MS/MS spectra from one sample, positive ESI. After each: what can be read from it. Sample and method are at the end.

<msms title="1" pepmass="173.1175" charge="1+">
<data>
  <p mass="55.0184" ab="23"/>
  <p mass="79.0544" ab="18"/>
  <p mass="81.0701" ab="195" ann="C6H9+ loss of C3H8O3"/>
  <p mass="85.0286" ab="25"/>
  <p mass="85.0650" ab="15"/>
  <p mass="95.0856" ab="220" ann="C7H11+ loss of C2H6O3"/>
  <p mass="96.0890" ab="17"/>
  <p mass="97.0649" ab="999" ann="C6H9O+ loss of C3H8O2"/>
  <p mass="98.0683" ab="75"/>
  <p mass="123.0807" ab="182" ann="C8H11O+ loss of CH6O2"/>
  <p mass="124.0841" ab="17"/>
  <p mass="141.0914" ab="856" ann="C8H13O2+ loss of CH4O"/>
  <p mass="142.0947" ab="73"/>
  <p mass="156.1021" ab="37"/>
</data>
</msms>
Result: Likely formula C9H16O3 ([M+H]+, ion C9H17O3+). Confidence 0.96. Elutes at 2.2 min.
Ranked candidates for C9H16O3 [M+H]+: methyl 3-(oxan-3-yl)propanoate, COC(=O)CCC1CCCOC1 11% | not listed 89%

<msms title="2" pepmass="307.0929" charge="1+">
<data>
  <p mass="70.0654" ab="297" ann="C4H8N+"/>
  <p mass="84.0809" ab="90" ann="C5H10N+"/>
  <p mass="96.0444" ab="199" ann="C5H6NO+"/>
  <p mass="116.0706" ab="262" ann="C5H10NO2+"/>
  <p mass="130.0654" ab="635" ann="C9H8N+"/>
  <p mass="157.0761" ab="868" ann="C10H9N2+"/>
  <p mass="158.0601" ab="999" ann="C10H8NO+"/>
  <p mass="159.0632" ab="123"/>
  <p mass="175.0868" ab="718" ann="C10H11N2O+"/>
  <p mass="201.0660" ab="106" ann="C11H9N2O2+"/>
  <p mass="211.1059" ab="149"/>
  <p mass="243.0768" ab="171" ann="C13H11N2O3+ loss of CH2O2 + H2O"/>
  <p mass="261.0872" ab="537" ann="C13H13N2O4+ loss of CH2O2"/>
  <p mass="289.0829" ab="118" ann="C14H13N2O5+ loss of H2O"/>
</data>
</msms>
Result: Likely formula C14H14N2O6 ([M+H]+, ion C14H15N2O6+). Confidence 0.93. Elutes at 2.2 min.

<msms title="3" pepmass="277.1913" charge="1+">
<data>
  <p mass="86.0965" ab="71" ann="C5H12N+"/>
  <p mass="102.1278" ab="152" ann="C6H16N+"/>
  <p mass="114.1280" ab="999" ann="C7H16N+"/>
  <p mass="115.1313" ab="76"/>
  <p mass="118.0687" ab="13"/>
  <p mass="120.0809" ab="16"/>
  <p mass="148.0759" ab="159" ann="C9H10NO+"/>
  <p mass="149.0791" ab="18"/>
  <p mass="160.0759" ab="12"/>
  <p mass="176.0709" ab="549" ann="C10H10NO2+"/>
  <p mass="177.0742" ab="64"/>
  <p mass="277.1913" ab="950" ann="C16H25N2O2+ (precursor)"/>
</data>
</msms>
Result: Likely formula C16H24N2O2 ([M+H]+, ion C16H25N2O2+). Likely class: Indoles and derivatives. Confidence 0.95. Elutes at 2.2 min.
Ranked candidates for C16H24N2O2 [M+H]+: 4-[2-(dipropylamino)ethyl]-7-hydroxy-1,3-dihydroindol-2-one, CCCN(CCC)CCc1ccc(O)c2c1CC(=O)N2 16% | not listed 84%

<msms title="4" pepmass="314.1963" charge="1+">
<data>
  <p mass="70.0655" ab="85" ann="C4H8N+"/>
  <p mass="84.0809" ab="67" ann="C5H10N+"/>
  <p mass="86.0966" ab="115" ann="C5H12N+"/>
  <p mass="89.0598" ab="100" ann="C4H9O2+"/>
  <p mass="90.0550" ab="83" ann="C3H8NO2+"/>
  <p mass="105.0337" ab="87" ann="C7H5O+"/>
  <p mass="116.0708" ab="90" ann="C5H10NO2+"/>
  <p mass="135.1170" ab="556" ann="C10H15+"/>
  <p mass="149.0599" ab="739" ann="C9H9O2+"/>
  <p mass="155.1180" ab="68"/>
  <p mass="285.2271" ab="62"/>
  <p mass="296.1858" ab="544" ann="C16H26NO4+ loss of H2O"/>
  <p mass="297.1897" ab="108"/>
  <p mass="314.1964" ab="999" ann="C16H28NO5+ (precursor)"/>
</data>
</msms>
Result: Composition C16H28NO5+; not identified further. Confidence 0.93. Elutes at 2.3 min.

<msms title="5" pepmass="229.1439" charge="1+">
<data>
  <p mass="71.0494" ab="113" ann="C4H7O+"/>
  <p mass="93.0699" ab="74" ann="C7H9+"/>
  <p mass="95.0492" ab="734" ann="C6H7O+"/>
  <p mass="95.0856" ab="62" ann="C7H11+"/>
  <p mass="96.0525" ab="49"/>
  <p mass="99.0441" ab="999" ann="C5H7O2+"/>
  <p mass="100.0475" ab="58"/>
  <p mass="109.0650" ab="299" ann="C7H9O+"/>
  <p mass="133.1015" ab="72" ann="C10H13+ loss of C2H8O4"/>
  <p mass="135.0807" ab="167" ann="C9H11O+ loss of C3H10O3"/>
  <p mass="151.1119" ab="167" ann="C10H15O+ loss of C2H6O3"/>
  <p mass="153.0912" ab="315" ann="C9H13O2+ loss of C3H8O2"/>
  <p mass="169.1225" ab="325" ann="C10H17O2+ loss of C2H4O2"/>
  <p mass="211.1334" ab="109" ann="C12H19O3+ loss of H2O"/>
</data>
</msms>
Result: Likely formula C12H20O4 ([M+H]+, ion C12H21O4+). Confidence 0.96. Elutes at 2.3 min.

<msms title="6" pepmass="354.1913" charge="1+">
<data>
  <p mass="70.0655" ab="91" ann="C4H8N+"/>
  <p mass="84.0811" ab="123" ann="C5H10N+"/>
  <p mass="99.0442" ab="80" ann="C5H7O2+"/>
  <p mass="116.0711" ab="76" ann="C5H10NO2+"/>
  <p mass="121.0650" ab="999" ann="C8H9O+"/>
  <p mass="122.0686" ab="70"/>
  <p mass="138.0917" ab="299" ann="C8H12NO+"/>
  <p mass="139.0758" ab="86" ann="C8H11O2+"/>
  <p mass="164.0707" ab="89" ann="C9H10NO2+"/>
  <p mass="166.0867" ab="68" ann="C9H12NO2+"/>
  <p mass="241.1160" ab="95"/>
  <p mass="262.1439" ab="100" ann="C15H20NO3+ loss of C3H8O3"/>
  <p mass="318.1694" ab="72" ann="C18H24NO4+ loss of 2 H2O"/>
  <p mass="336.1805" ab="74" ann="C18H26NO5+ loss of H2O"/>
</data>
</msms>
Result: Likely formula C18H27NO6 ([M+H]+, ion C18H28NO6+). Likely class: Phenols. Confidence 0.87. Elutes at 2.4 min.

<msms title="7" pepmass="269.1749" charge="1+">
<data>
  <p mass="81.0701" ab="233" ann="C6H9+"/>
  <p mass="95.0856" ab="212" ann="C7H11+"/>
  <p mass="107.0857" ab="266" ann="C8H11+"/>
  <p mass="133.1015" ab="262" ann="C10H13+"/>
  <p mass="135.0808" ab="348" ann="C9H11O+"/>
  <p mass="151.1120" ab="269"/>
  <p mass="173.1328" ab="245" ann="C13H17+ loss of C2H8O4"/>
  <p mass="179.1070" ab="237"/>
  <p mass="191.1434" ab="242" ann="C13H19O+ loss of C2H6O3"/>
  <p mass="193.1228" ab="265"/>
  <p mass="215.1433" ab="211" ann="C15H19O+ loss of 3 H2O"/>
  <p mass="233.1539" ab="587" ann="C15H21O2+ loss of 2 H2O"/>
  <p mass="251.1642" ab="392" ann="C15H23O3+ loss of H2O"/>
  <p mass="269.1750" ab="999" ann="C15H25O4+ (precursor)"/>
</data>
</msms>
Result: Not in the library, but it fragments like Verrucarol (CC1=CC2OC3CC(O)C(C)(C2(CO)CC1)C31CO1) offset by +2.0157 = +H2. 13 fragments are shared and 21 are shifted. So [M+H]+ of C15H24O4. The link is tentative. Elutes at 2.4 min.

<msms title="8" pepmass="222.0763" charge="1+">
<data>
  <p mass="58.0656" ab="979" ann="C3H8N+"/>
  <p mass="91.0543" ab="296" ann="C7H7+"/>
  <p mass="113.9638" ab="730"/>
  <p mass="119.0494" ab="847" ann="C8H7O+"/>
  <p mass="122.0602" ab="491" ann="C7H8NO+"/>
  <p mass="130.0654" ab="512" ann="C9H8N+ loss of C2H4O4"/>
  <p mass="135.0444" ab="272" ann="C8H7O2+ loss of C3H5NO2"/>
  <p mass="141.9589" ab="758"/>
  <p mass="144.0811" ab="290" ann="C10H10N+ loss of CH2O4"/>
  <p mass="159.9693" ab="382"/>
  <p mass="164.0707" ab="999" ann="C9H10NO2+ loss of C2H2O2"/>
  <p mass="176.0709" ab="904" ann="C10H10NO2+ loss of CH2O2"/>
  <p mass="178.1229" ab="871"/>
  <p mass="182.0815" ab="938"/>
</data>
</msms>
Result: Composition C11H12NO4+; not identified further. Confidence 1.00. Elutes at 2.4 min.

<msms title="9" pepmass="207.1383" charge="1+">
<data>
  <p mass="67.0546" ab="136" ann="C5H7+"/>
  <p mass="84.9598" ab="98"/>
  <p mass="85.0649" ab="114" ann="C5H9O+"/>
  <p mass="95.0856" ab="999" ann="C7H11+"/>
  <p mass="107.0857" ab="167" ann="C8H11+"/>
  <p mass="119.0858" ab="166" ann="C9H11+ loss of C4H8O2"/>
  <p mass="121.1014" ab="101" ann="C9H13+ loss of C4H6O2"/>
  <p mass="123.0807" ab="404" ann="C8H11O+ loss of C5H8O"/>
  <p mass="147.1170" ab="126" ann="C11H15+ loss of C2H4O2"/>
  <p mass="149.0963" ab="743" ann="C10H13O+ loss of C3H6O"/>
  <p mass="161.1325" ab="137" ann="C12H17+ loss of CH2O2"/>
  <p mass="165.1276" ab="118" ann="C11H17O+ loss of C2H2O"/>
  <p mass="189.1277" ab="169" ann="C13H17O+ loss of H2O"/>
  <p mass="207.1382" ab="290" ann="C13H19O2+ (precursor)"/>
</data>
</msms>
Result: Composition C13H19O2+; not identified further. Confidence 1.00. Elutes at 2.4 min.

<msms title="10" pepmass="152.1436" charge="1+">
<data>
  <p mass="59.0735" ab="47"/>
  <p mass="93.0700" ab="88" ann="C7H9+ loss of C3H9N"/>
  <p mass="95.0492" ab="93"/>
  <p mass="101.0250" ab="36"/>
  <p mass="102.0220" ab="41"/>
  <p mass="107.0857" ab="39"/>
  <p mass="107.9600" ab="64"/>
  <p mass="109.9588" ab="41"/>
  <p mass="111.0806" ab="71"/>
  <p mass="129.0200" ab="63"/>
  <p mass="130.0170" ab="90"/>
  <p mass="135.1171" ab="999" ann="C10H15+ loss of NH3"/>
  <p mass="136.1205" ab="114"/>
  <p mass="152.1436" ab="689" ann="C10H18N+ (precursor)"/>
</data>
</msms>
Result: Composition C10H18N+; not identified further. Confidence 1.00. Elutes at 2.4 min.

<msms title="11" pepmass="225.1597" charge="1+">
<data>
  <p mass="73.0287" ab="52" ann="C3H5O2+"/>
  <p mass="93.0699" ab="45" ann="C7H9+"/>
  <p mass="95.0492" ab="43" ann="C6H7O+"/>
  <p mass="95.0856" ab="55" ann="C7H11+"/>
  <p mass="99.0442" ab="42" ann="C5H7O2+"/>
  <p mass="123.0806" ab="63" ann="C8H11O+"/>
  <p mass="140.0471" ab="67"/>
  <p mass="149.0963" ab="49" ann="C10H13O+ loss of C2H8N2O"/>
  <p mass="155.0704" ab="140"/>
  <p mass="181.0498" ab="111"/>
  <p mass="207.1495" ab="506" ann="C12H19N2O+ loss of H2O"/>
  <p mass="208.1530" ab="80"/>
  <p mass="209.0812" ab="42"/>
  <p mass="225.1599" ab="999" ann="C12H21N2O2+ (precursor)"/>
</data>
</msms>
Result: Likely formula C12H20N2O2 ([M+H]+, ion C12H21N2O2+). Confidence 0.96. Elutes at 2.4 min.

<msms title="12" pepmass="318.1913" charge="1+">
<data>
  <p mass="95.0857" ab="406" ann="C7H11+"/>
  <p mass="115.0755" ab="337" ann="C6H11O2+"/>
  <p mass="116.0709" ab="414"/>
  <p mass="119.0858" ab="394" ann="C9H11+"/>
  <p mass="158.0450" ab="270" ann="C6H8NO4+"/>
  <p mass="158.1178" ab="330" ann="C8H16NO2+"/>
  <p mass="159.1168" ab="534" ann="C12H15+"/>
  <p mass="175.1485" ab="281" ann="C13H19+"/>
  <p mass="203.1433" ab="450" ann="C14H19O+"/>
  <p mass="219.1382" ab="951" ann="C14H19O2+ loss of CH9NO4"/>
  <p mass="237.1486" ab="316" ann="C14H21O3+ loss of CH7NO3"/>
  <p mass="247.1329" ab="573" ann="C15H19O3+ loss of H9NO3"/>
  <p mass="265.1438" ab="801" ann="C15H21O4+ loss of 2 H2O + NH3"/>
  <p mass="283.1544" ab="999" ann="C15H23O5+ loss of H2O + NH3"/>
</data>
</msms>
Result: Composition C15H28NO6+; not identified further. Confidence 0.97. Elutes at 2.4 min.

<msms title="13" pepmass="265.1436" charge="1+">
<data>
  <p mass="95.0492" ab="140" ann="C6H7O+"/>
  <p mass="105.0700" ab="141" ann="C8H9+"/>
  <p mass="111.0442" ab="459" ann="C6H7O2+"/>
  <p mass="119.0858" ab="165" ann="C9H11+"/>
  <p mass="131.0858" ab="115" ann="C10H11+"/>
  <p mass="145.1014" ab="148" ann="C11H13+"/>
  <p mass="147.0807" ab="266" ann="C10H11O+"/>
  <p mass="159.0806" ab="183" ann="C11H11O+"/>
  <p mass="159.1169" ab="175" ann="C12H15+"/>
  <p mass="175.0756" ab="355" ann="C11H11O2+ loss of C4H10O2"/>
  <p mass="187.1121" ab="160" ann="C13H15O+ loss of C2H6O3"/>
  <p mass="193.0864" ab="527" ann="C11H13O3+ loss of C4H8O"/>
  <p mass="247.1329" ab="132" ann="C15H19O3+ loss of H2O"/>
  <p mass="265.1435" ab="999" ann="C15H21O4+ (precursor)"/>
</data>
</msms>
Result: Composition C15H21O4+; not identified further. Confidence 1.00. Elutes at 2.5 min.

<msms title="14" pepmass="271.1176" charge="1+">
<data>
  <p mass="57.0340" ab="62" ann="C3H5O+"/>
  <p mass="93.0700" ab="40" ann="C7H9+"/>
  <p mass="95.0856" ab="37"/>
  <p mass="109.0649" ab="37"/>
  <p mass="137.0601" ab="999" ann="C8H9O2+"/>
  <p mass="138.0635" ab="70"/>
  <p mass="149.0596" ab="47" ann="C9H9O2+"/>
  <p mass="153.0549" ab="39"/>
  <p mass="174.9005" ab="36"/>
  <p mass="175.0756" ab="45" ann="C11H11O2+ loss of C2H8O4"/>
  <p mass="179.0705" ab="197" ann="C10H11O3+ loss of C3H8O3"/>
  <p mass="219.1014" ab="65"/>
  <p mass="237.1121" ab="107"/>
  <p mass="255.1247" ab="47"/>
</data>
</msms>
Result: Likely formula C13H18O6 ([M+H]+, ion C13H19O6+). Confidence 0.91. Elutes at 2.5 min.

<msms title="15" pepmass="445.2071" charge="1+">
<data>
  <p mass="89.0598" ab="172"/>
  <p mass="103.0391" ab="139"/>
  <p mass="111.0442" ab="205" ann="C6H7O2+"/>
  <p mass="133.0862" ab="107"/>
  <p mass="145.1015" ab="76" ann="C11H13+"/>
  <p mass="159.1169" ab="64" ann="C12H15+"/>
  <p mass="175.0757" ab="100" ann="C11H11O2+"/>
  <p mass="187.1119" ab="83" ann="C13H15O+"/>
  <p mass="193.0863" ab="222" ann="C11H13O3+"/>
  <p mass="199.1123" ab="88" ann="C14H15O+"/>
  <p mass="217.1225" ab="91" ann="C14H17O2+"/>
  <p mass="247.1330" ab="193" ann="C15H19O3+"/>
  <p mass="265.1435" ab="999" ann="C15H21O4+"/>
  <p mass="266.1469" ab="180"/>
</data>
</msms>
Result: [M+H]+ of C21H32O10; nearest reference CC(C=CC1(O)C2(C)COC1(C)CC(OC1OC(CO)C(O)C(O)C1O)C2)=CC(=O)O, or a close isomer. Elutes at 2.5 min.

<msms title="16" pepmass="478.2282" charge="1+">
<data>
  <p mass="69.0339" ab="133" ann="C4H5O+"/>
  <p mass="70.0655" ab="111"/>
  <p mass="73.0287" ab="111" ann="C3H5O2+"/>
  <p mass="85.0285" ab="351" ann="C4H5O2+"/>
  <p mass="86.0965" ab="102"/>
  <p mass="97.0285" ab="268" ann="C5H5O2+"/>
  <p mass="107.0492" ab="999" ann="C7H7O+"/>
  <p mass="115.0393" ab="238" ann="C5H7O3+"/>
  <p mass="127.0391" ab="162" ann="C6H7O3+"/>
  <p mass="133.0498" ab="213" ann="C5H9O4+"/>
  <p mass="145.0500" ab="161" ann="C6H9O4+"/>
  <p mass="149.0600" ab="101" ann="C9H9O2+"/>
  <p mass="149.0962" ab="451" ann="C10H13O+"/>
  <p mass="173.0602" ab="94" ann="C11H9O2+"/>
</data>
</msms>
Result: Composition C21H36NO11+; not identified further. Likely class: Fatty Acyls. Confidence 0.99. Elutes at 2.5 min.

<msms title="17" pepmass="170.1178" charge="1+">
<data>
  <p mass="55.0548" ab="457" ann="C4H7+"/>
  <p mass="67.0546" ab="312" ann="C5H7+"/>
  <p mass="79.0544" ab="445" ann="C6H7+ loss of C3H9NO2"/>
  <p mass="81.0701" ab="208" ann="C6H9+ loss of C3H7NO2"/>
  <p mass="83.0857" ab="737" ann="C6H11+ loss of C3H5NO2"/>
  <p mass="93.0699" ab="280" ann="C7H9+ loss of C2H7NO2"/>
  <p mass="97.1013" ab="992" ann="C7H13+ loss of C2H3NO2"/>
  <p mass="107.0856" ab="999" ann="C8H11+ loss of CH5NO2"/>
  <p mass="124.1123" ab="462" ann="C8H14N+ loss of CH2O2"/>
  <p mass="125.0963" ab="983" ann="C8H13O+ loss of CH3NO"/>
  <p mass="135.0807" ab="446" ann="C9H11O+ loss of H2O + NH3"/>
  <p mass="142.1229" ab="285" ann="C8H16NO+ loss of CO"/>
  <p mass="153.0912" ab="199" ann="C9H13O2+ loss of NH3"/>
  <p mass="170.1177" ab="650" ann="C9H16NO2+ (precursor)"/>
</data>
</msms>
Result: Composition C9H16NO2+; not identified further. Confidence 1.00. Elutes at 2.5 min.

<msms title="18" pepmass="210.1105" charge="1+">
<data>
  <p mass="93.0700" ab="322" ann="C7H9+"/>
  <p mass="99.0441" ab="571" ann="C5H7O2+"/>
  <p mass="107.0857" ab="406" ann="C8H11+"/>
  <p mass="109.0650" ab="399" ann="C7H9O+"/>
  <p mass="109.1015" ab="268" ann="C8H13+"/>
  <p mass="123.0807" ab="239" ann="C8H11O+ loss of CH6NNaO2"/>
  <p mass="133.1015" ab="852"/>
  <p mass="135.0807" ab="279" ann="C9H11O+ loss of H6NNaO2"/>
  <p mass="147.1171" ab="639"/>
  <p mass="149.0599" ab="486"/>
  <p mass="151.1120" ab="460"/>
  <p mass="153.0912" ab="950" ann="C9H13O2+ loss of H4NNaO"/>
  <p mass="193.1229" ab="414"/>
  <p mass="210.1106" ab="999" ann="C9H17NNaO3+ (precursor)"/>
</data>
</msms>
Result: Composition C9H17NNaO3+; not identified further. This ion alone may not settle the call. Confidence 0.97. Elutes at 2.5 min.

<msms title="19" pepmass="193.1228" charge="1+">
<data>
  <p mass="91.0543" ab="78" ann="C7H7+"/>
  <p mass="105.0701" ab="120" ann="C8H9+ loss of C4H8O2"/>
  <p mass="107.0857" ab="161" ann="C8H11+ loss of C4H6O2"/>
  <p mass="107.9600" ab="120"/>
  <p mass="109.9589" ab="55"/>
  <p mass="131.0859" ab="63" ann="C10H11+ loss of C2H6O2"/>
  <p mass="133.1015" ab="999" ann="C10H13+ loss of C2H4O2"/>
  <p mass="134.1047" ab="103"/>
  <p mass="135.0444" ab="113" ann="C8H7O2+ loss of C4H10"/>
  <p mass="147.1171" ab="484" ann="C11H15+ loss of CH2O2"/>
  <p mass="148.1205" ab="56"/>
  <p mass="165.1275" ab="76" ann="C11H17O+ loss of CO"/>
  <p mass="175.1120" ab="123" ann="C12H15O+ loss of H2O"/>
  <p mass="193.1228" ab="198" ann="C12H17O2+ (precursor)"/>
</data>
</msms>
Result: Composition C12H17O2+; not identified further. Confidence 1.00. Elutes at 2.6 min.
Ranked candidates for C12H16O2 [M+H]+: CC(=O)OC1CC2CC1C1CC=CC21 11% | C=C(C)C1C=CC2(C)OC(=O)CC2C1 6% | not listed 83%

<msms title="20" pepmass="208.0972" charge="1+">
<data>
  <p mass="55.0548" ab="471" ann="C4H7+"/>
  <p mass="80.0497" ab="244" ann="C5H6N+"/>
  <p mass="83.0493" ab="158" ann="C5H7O+"/>
  <p mass="84.9598" ab="205"/>
  <p mass="101.0599" ab="652" ann="C5H9O2+"/>
  <p mass="108.0445" ab="999" ann="C6H6NO+"/>
  <p mass="120.0810" ab="448" ann="C8H10N+ loss of C3H4O3"/>
  <p mass="122.0603" ab="354" ann="C7H8NO+ loss of C4H6O2"/>
  <p mass="148.0760" ab="214" ann="C9H10NO+ loss of C2H4O2"/>
  <p mass="149.0964" ab="125" ann="C10H13O+ loss of CHNO2"/>
  <p mass="150.0916" ab="226" ann="C9H12NO+ loss of C2H2O2"/>
  <p mass="162.0915" ab="214" ann="C10H12NO+ loss of CH2O2"/>
  <p mass="180.1022" ab="520" ann="C10H14NO2+ loss of CO"/>
  <p mass="208.0971" ab="226" ann="C11H14NO3+ (precursor)"/>
</data>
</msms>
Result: Composition C11H14NO3+; not identified further. Confidence 0.93. Elutes at 2.6 min.

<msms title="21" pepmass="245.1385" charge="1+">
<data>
  <p mass="119.0857" ab="127" ann="C9H11+"/>
  <p mass="121.1014" ab="999" ann="C9H13+"/>
  <p mass="123.0806" ab="175" ann="C8H11O+"/>
  <p mass="151.1120" ab="118" ann="C10H15O+ loss of C2H6O4"/>
  <p mass="163.1118" ab="228" ann="C11H15O+ loss of CH6O4"/>
  <p mass="169.0861" ab="998" ann="C9H13O3+ loss of C3H8O2"/>
  <p mass="181.1225" ab="184" ann="C11H17O2+ loss of CH2O2 + H2O"/>
  <p mass="183.1019" ab="455" ann="C10H15O3+ loss of C2H6O2"/>
  <p mass="191.1070" ab="277" ann="C12H15O2+ loss of 3 H2O"/>
  <p mass="209.1176" ab="120" ann="C12H17O3+ loss of 2 H2O"/>
  <p mass="211.0970" ab="167" ann="C11H15O4+ loss of CH6O"/>
  <p mass="211.1330" ab="109"/>
  <p mass="227.1280" ab="163" ann="C12H19O4+ loss of H2O"/>
  <p mass="229.1071" ab="501" ann="C11H17O5+ loss of CH4"/>
</data>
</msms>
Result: Likely formula C12H20O5 ([M+H]+, ion C12H21O5+). Confidence 0.95. Elutes at 2.6 min.

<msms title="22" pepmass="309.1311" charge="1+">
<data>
  <p mass="86.0966" ab="16"/>
  <p mass="87.0441" ab="20" ann="C4H7O2+"/>
  <p mass="96.0444" ab="27"/>
  <p mass="204.1389" ab="31"/>
  <p mass="219.0629" ab="17" ann="C10H12NaO4+ loss of C4H10O2"/>
  <p mass="222.1491" ab="36"/>
  <p mass="225.0760" ab="21" ann="C11H13O5+ loss of C3H9NaO"/>
  <p mass="234.0864" ab="300" ann="C11H15NaO4+•"/>
  <p mass="235.0894" ab="33"/>
  <p mass="275.0916" ab="22"/>
  <p mass="278.1127" ab="15"/>
  <p mass="279.1206" ab="22" ann="C13H20NaO5+ loss of CH2O"/>
  <p mass="280.1226" ab="16"/>
  <p mass="309.1311" ab="999" ann="C14H22NaO6+ (precursor)"/>
</data>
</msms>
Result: Likely formula C14H22O6 ([M+Na]+, ion C14H22NaO6+). Confidence 0.98. Elutes at 2.6 min.
Ranked candidates for C14H22O6 [M+Na]+: COc1cc(CCCO)cc(OC)c1OC(CO)CO 31% | not listed 69%

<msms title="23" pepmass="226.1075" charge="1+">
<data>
  <p mass="99.0441" ab="143" ann="C5H7O2+"/>
  <p mass="109.1014" ab="130" ann="C8H13+"/>
  <p mass="121.1014" ab="645" ann="C9H13+"/>
  <p mass="123.0806" ab="249" ann="C8H11O+"/>
  <p mass="149.0963" ab="103" ann="C10H13O+ loss of CH3NO3"/>
  <p mass="151.1119" ab="102" ann="C10H15O+ loss of CHNO3"/>
  <p mass="163.1118" ab="153"/>
  <p mass="166.0864" ab="274" ann="C9H12NO2+ loss of C2H4O2"/>
  <p mass="180.1021" ab="999" ann="C10H14NO2+ loss of CH2O2"/>
  <p mass="181.1055" ab="108"/>
  <p mass="191.1070" ab="156"/>
  <p mass="194.1180" ab="157"/>
  <p mass="198.1129" ab="211" ann="C10H16NO3+ loss of CO"/>
  <p mass="209.1540" ab="117"/>
</data>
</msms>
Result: Likely formula C11H15NO4 ([M+H]+, ion C11H16NO4+). Confidence 0.86. Elutes at 2.6 min.

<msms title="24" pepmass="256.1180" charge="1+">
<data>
  <p mass="85.0651" ab="458" ann="C5H9O+"/>
  <p mass="95.0858" ab="443" ann="C7H11+"/>
  <p mass="99.0444" ab="361" ann="C5H7O2+"/>
  <p mass="107.0859" ab="368" ann="C8H11+"/>
  <p mass="111.0807" ab="754" ann="C7H11O+"/>
  <p mass="123.0809" ab="378" ann="C8H11O+"/>
  <p mass="134.0968" ab="900" ann="C9H12N+"/>
  <p mass="137.0962" ab="497" ann="C9H13O+"/>
  <p mass="152.1072" ab="556" ann="C9H14NO+"/>
  <p mass="198.1130" ab="999" ann="C10H16NO3+ loss of C2H2O2"/>
  <p mass="210.1126" ab="647" ann="C11H16NO3+ loss of CH2O2"/>
  <p mass="235.0761" ab="412"/>
  <p mass="238.1079" ab="381" ann="C12H16NO4+ loss of H2O"/>
  <p mass="256.1187" ab="606" ann="C12H18NO5+ (precursor)"/>
</data>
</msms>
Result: Likely formula C12H17NO5 ([M+H]+, ion C12H18NO5+). Confidence 0.81. Elutes at 2.7 min.

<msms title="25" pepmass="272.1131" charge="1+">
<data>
  <p mass="95.0856" ab="233" ann="C7H11+"/>
  <p mass="97.0649" ab="246" ann="C6H9O+"/>
  <p mass="111.0443" ab="427" ann="C6H7O2+"/>
  <p mass="116.0709" ab="559"/>
  <p mass="159.0807" ab="363" ann="C11H11O+"/>
  <p mass="167.1066" ab="258" ann="C10H15O2+"/>
  <p mass="173.0965" ab="249"/>
  <p mass="191.0707" ab="353" ann="C11H11O3+ loss of CH7NO3"/>
  <p mass="209.0811" ab="999" ann="C11H13O4+ loss of CH5NO2"/>
  <p mass="219.0656" ab="296" ann="C12H11O4+ loss of 2 H2O + NH3"/>
  <p mass="219.1016" ab="543"/>
  <p mass="237.0759" ab="337" ann="C12H13O5+ loss of H2O + NH3"/>
  <p mass="237.1119" ab="371"/>
  <p mass="255.1228" ab="315"/>
</data>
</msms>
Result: Composition C12H18NO6+; not identified further. Confidence 0.97. Elutes at 2.7 min.

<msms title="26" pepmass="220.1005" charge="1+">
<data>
  <p mass="56.0500" ab="272" ann="C3H6N+"/>
  <p mass="58.0656" ab="368" ann="C3H8N+"/>
  <p mass="71.0495" ab="93" ann="C4H7O+"/>
  <p mass="90.9768" ab="123"/>
  <p mass="91.0543" ab="91" ann="C7H7+"/>
  <p mass="104.0529" ab="782" ann="C4H10NS+"/>
  <p mass="119.0495" ab="342" ann="C8H7O+"/>
  <p mass="126.0918" ab="112" ann="C7H12NO+ loss of C2H6O2S"/>
  <p mass="133.0320" ab="349" ann="C5H9O2S+ loss of C4H9NO"/>
  <p mass="135.0445" ab="129"/>
  <p mass="150.0586" ab="999" ann="C5H12NO2S+ loss of C4H6O"/>
  <p mass="161.1326" ab="104"/>
  <p mass="172.0971" ab="323" ann="C8H14NO3+ loss of CH4S"/>
  <p mass="178.1230" ab="314"/>
</data>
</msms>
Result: Likely formula C9H17NO3S ([M+H]+, ion C9H18NO3S+). Likely class: Carboxylic acids and derivatives. Confidence 0.99. Elutes at 2.7 min.
Ranked candidates for C9H17NO3S [M+H]+: Met-C4:0, CCCC(=O)NC(CCSC)C(=O)O 10% | not listed 90%

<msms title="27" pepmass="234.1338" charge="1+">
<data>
  <p mass="83.0494" ab="33"/>
  <p mass="89.0597" ab="45" ann="C4H9O2+"/>
  <p mass="101.0599" ab="50" ann="C5H9O2+"/>
  <p mass="111.0443" ab="229" ann="C6H7O2+"/>
  <p mass="129.0548" ab="50" ann="C6H9O3+"/>
  <p mass="155.0704" ab="359" ann="C8H11O3+ loss of C2H9NO2"/>
  <p mass="156.0738" ab="24"/>
  <p mass="173.0812" ab="490" ann="C8H13O4+ loss of C2H7NO"/>
  <p mass="174.0845" ab="32"/>
  <p mass="193.9309" ab="30"/>
  <p mass="199.0971" ab="58" ann="C10H15O4+ loss of H2O + NH3"/>
  <p mass="216.1234" ab="26"/>
  <p mass="217.1073" ab="999" ann="C10H17O5+ loss of NH3"/>
  <p mass="218.1107" ab="118"/>
</data>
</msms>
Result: Composition C10H20NO5+; not identified further. Confidence 1.00. Elutes at 2.7 min.

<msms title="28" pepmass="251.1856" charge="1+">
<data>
  <p mass="57.0340" ab="62" ann="C3H5O+"/>
  <p mass="59.0497" ab="999" ann="C3H7O+"/>
  <p mass="60.0530" ab="36"/>
  <p mass="93.0700" ab="21"/>
  <p mass="99.0805" ab="15"/>
  <p mass="107.0858" ab="19"/>
  <p mass="109.0650" ab="19"/>
  <p mass="117.0912" ab="142" ann="C6H13O2+"/>
  <p mass="121.0650" ab="16"/>
  <p mass="123.0807" ab="28"/>
  <p mass="133.1017" ab="19"/>
  <p mass="233.1540" ab="19"/>
  <p mass="235.1081" ab="16"/>
  <p mass="251.1859" ab="25" ann="C12H27O5+ (precursor)"/>
</data>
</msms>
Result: Likely formula C12H26O5 ([M+H]+, ion C12H27O5+). Likely class: Organooxygen compounds. Confidence 0.98. Elutes at 2.8 min.
Ranked candidates for C12H26O5 [M+H]+: Tetrapropylene glycol, CC(O)COC(C)COC(C)COC(C)CO 48% | CC(O)COCC(C)OC(C)COCC(C)O 5% | 1-[2-[2-(2-hydroxypropoxy)propoxy]propoxy]propan-2-ol, CC(O)COCC(C)OCC(C)OCC(C)O 4% | CC(O)COC(C)COCC(C)OCC(C)O 4% | not listed 39%

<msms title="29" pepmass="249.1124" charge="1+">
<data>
  <p mass="129.0701" ab="74" ann="C10H9+"/>
  <p mass="131.0858" ab="143" ann="C10H11+"/>
  <p mass="157.0650" ab="58" ann="C11H9O+ loss of C3H8O3"/>
  <p mass="159.0806" ab="254" ann="C11H11O+ loss of C3H6O3"/>
  <p mass="161.0961" ab="76" ann="C11H13O+ loss of C3H4O3"/>
  <p mass="163.1118" ab="59" ann="C11H15O+ loss of C3H2O3"/>
  <p mass="187.0757" ab="193" ann="C12H11O2+ loss of C2H6O2"/>
  <p mass="189.0914" ab="102" ann="C12H13O2+ loss of C2H4O2"/>
  <p mass="189.1277" ab="104"/>
  <p mass="203.1434" ab="64"/>
  <p mass="204.0785" ab="97" ann="C12H12O3+•"/>
  <p mass="231.1017" ab="62" ann="C14H15O3+ loss of H2O"/>
  <p mass="231.1381" ab="144"/>
  <p mass="249.1123" ab="999" ann="C14H17O4+ (precursor)"/>
</data>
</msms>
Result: Composition C14H17O4+; not identified further. Confidence 1.00. Elutes at 2.8 min.

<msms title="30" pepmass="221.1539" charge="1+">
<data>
  <p mass="58.0656" ab="101"/>
  <p mass="69.0703" ab="322" ann="C5H9+"/>
  <p mass="73.0651" ab="337" ann="C4H9O+"/>
  <p mass="97.0649" ab="112" ann="C6H9O+"/>
  <p mass="115.0756" ab="496" ann="C6H11O2+"/>
  <p mass="119.0494" ab="106" ann="C8H7O+"/>
  <p mass="119.0858" ab="691" ann="C9H11+"/>
  <p mass="121.1014" ab="73" ann="C9H13+"/>
  <p mass="133.1014" ab="68" ann="C10H13+ loss of C4H8O2"/>
  <p mass="159.1170" ab="999" ann="C12H15+ loss of C2H6O2"/>
  <p mass="160.1204" ab="132"/>
  <p mass="161.1326" ab="266" ann="C12H17+ loss of C2H4O2"/>
  <p mass="178.1229" ab="76"/>
  <p mass="203.1434" ab="147" ann="C14H19O+ loss of H2O"/>
</data>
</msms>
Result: Composition C14H21O2+; not identified further. Confidence 1.00. Elutes at 2.8 min.

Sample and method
Organism or sample type: Homo sapiens
MS platform: Q Exactive
Study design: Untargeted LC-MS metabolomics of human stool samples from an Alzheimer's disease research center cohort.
Material: stool
Dataset: U19 Stanford ADRC Samples
Repository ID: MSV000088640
